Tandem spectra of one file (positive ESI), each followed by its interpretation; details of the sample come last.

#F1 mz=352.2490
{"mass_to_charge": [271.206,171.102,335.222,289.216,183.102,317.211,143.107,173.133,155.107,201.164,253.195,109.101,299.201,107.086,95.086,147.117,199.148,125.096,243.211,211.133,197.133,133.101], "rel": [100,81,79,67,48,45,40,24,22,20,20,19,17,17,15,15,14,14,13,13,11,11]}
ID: C20H34NO4+; most likely C20H30O4 as [M+NH4]+. No structure assigned. Estimated probability 0.98. Observed at 573 s.
Fragment ions: 335.222 C20H31O4+ | 317.211 C20H29O3+ | 299.201 C20H27O2+ | 289.216 C19H29O2+ | 271.206 C19H27O+ | 253.195 C19H25+ | 243.211 C18H27+ | 211.133 C12H19O3+ | 201.164 C15H21+ | 183.102 C10H15O3+ | 173.133 C13H17+ | 171.102 C9H15O3+ | 155.107 C9H15O2+ | 147.117 C11H15+ | 143.107 C8H15O2+ | 133.101 C10H13+ | 125.096 C8H13O+ | 109.101 C8H13+ | 107.086 C8H11+ | 95.086 C7H11+

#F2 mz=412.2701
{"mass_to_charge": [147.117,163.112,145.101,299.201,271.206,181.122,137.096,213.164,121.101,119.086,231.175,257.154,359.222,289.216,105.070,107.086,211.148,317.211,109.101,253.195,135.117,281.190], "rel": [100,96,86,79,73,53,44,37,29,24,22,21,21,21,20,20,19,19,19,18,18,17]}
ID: C22H38NO6+; most likely C22H34O6 as [M+NH4]+. No structure assigned. Estimated probability 0.99. Observed at 574 s.
Fragment ions: 359.222 C22H31O4+ | 317.211 C20H29O3+ | 299.201 C20H27O2+ | 289.216 C19H29O2+ | 281.190 C20H25O+ | 271.206 C19H27O+ | 253.195 C19H25+ | 231.175 C16H23O+ | 213.164 C16H21+ | 211.148 C16H19+ | 181.122 C11H17O2+ | 163.112 C11H15O+ | 147.117 C11H15+ | 145.101 C11H13+ | 137.096 C9H13O+ | 135.117 C10H15+ | 121.101 C9H13+ | 119.086 C9H11+ | 109.101 C8H13+ | 107.086 C8H11+ | 105.070 C8H9+

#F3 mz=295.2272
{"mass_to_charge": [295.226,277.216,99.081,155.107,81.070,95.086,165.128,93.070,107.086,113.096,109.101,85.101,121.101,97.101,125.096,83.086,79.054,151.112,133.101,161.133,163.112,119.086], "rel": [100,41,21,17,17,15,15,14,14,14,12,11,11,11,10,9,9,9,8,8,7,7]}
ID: Ion formula C18H31O3+; adduct and structure open. Estimated probability 1.00. Observed at 576 s.
Fragment ions: 295.226 precursor | 277.216 C18H29O2+ | 165.128 C11H17O+ | 163.112 C11H15O+ | 161.133 C12H17+ | 155.107 C9H15O2+ | 151.112 C10H15O+ | 133.101 C10H13+ | 125.096 C8H13O+ | 121.101 C9H13+ | 119.086 C9H11+ | 113.096 C7H13O+ | 109.101 C8H13+ | 107.086 C8H11+ | 99.081 C6H11O+ | 97.101 C7H13+ | 95.086 C7H11+ | 93.070 C7H9+ | 85.101 C6H13+ | 83.086 C6H11+ | 81.070 C6H9+ | 79.054 C6H7+

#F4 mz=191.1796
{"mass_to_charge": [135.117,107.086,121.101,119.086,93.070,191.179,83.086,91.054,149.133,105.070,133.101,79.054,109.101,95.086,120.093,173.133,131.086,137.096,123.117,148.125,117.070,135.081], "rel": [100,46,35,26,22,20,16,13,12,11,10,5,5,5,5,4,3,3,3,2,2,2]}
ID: Ion formula C14H23+; adduct and structure open. Possibly formed in the source. Estimated probability 1.00. Observed at 578 s.
Fragment ions: 191.179 precursor | 149.133 C11H17+ | 135.117 C10H15+ | 133.101 C10H13+ | 121.101 C9H13+ | 119.086 C9H11+ | 109.101 C8H13+ | 107.086 C8H11+ | 105.070 C8H9+ | 95.086 C7H11+ | 93.070 C7H9+ | 91.054 C7H7+ | 83.086 C6H11+ | 79.054 C6H7+

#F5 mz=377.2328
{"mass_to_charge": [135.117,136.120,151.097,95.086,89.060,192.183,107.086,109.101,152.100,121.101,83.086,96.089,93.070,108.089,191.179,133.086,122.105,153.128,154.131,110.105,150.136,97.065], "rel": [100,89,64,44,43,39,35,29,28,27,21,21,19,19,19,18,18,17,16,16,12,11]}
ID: C22H33O5+; most likely C22H32O5 as [M+H]+. No structure assigned. Estimated probability 0.96. Observed at 584 s.
Fragment ions: 191.179 C14H23+ | 153.128 C10H17O+ | 151.097 C6H15O4+ | 135.117 C10H15+ | 121.101 C9H13+ | 109.101 C8H13+ | 107.086 C8H11+ | 97.065 C6H9O+ | 95.086 C7H11+ | 93.070 C7H9+ | 83.086 C6H11+

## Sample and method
Source given for the study: environmental samples
MS platform: Q Exactive
Preparation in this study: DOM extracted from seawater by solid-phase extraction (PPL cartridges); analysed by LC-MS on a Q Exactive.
This injection: material: coral reef seawater dissolved organic matter; setting: coral reef; method: Q Exactive LC-MS; extract: solid-phase extraction (PPL)
Data set: DOM - Curacao Coral Reef
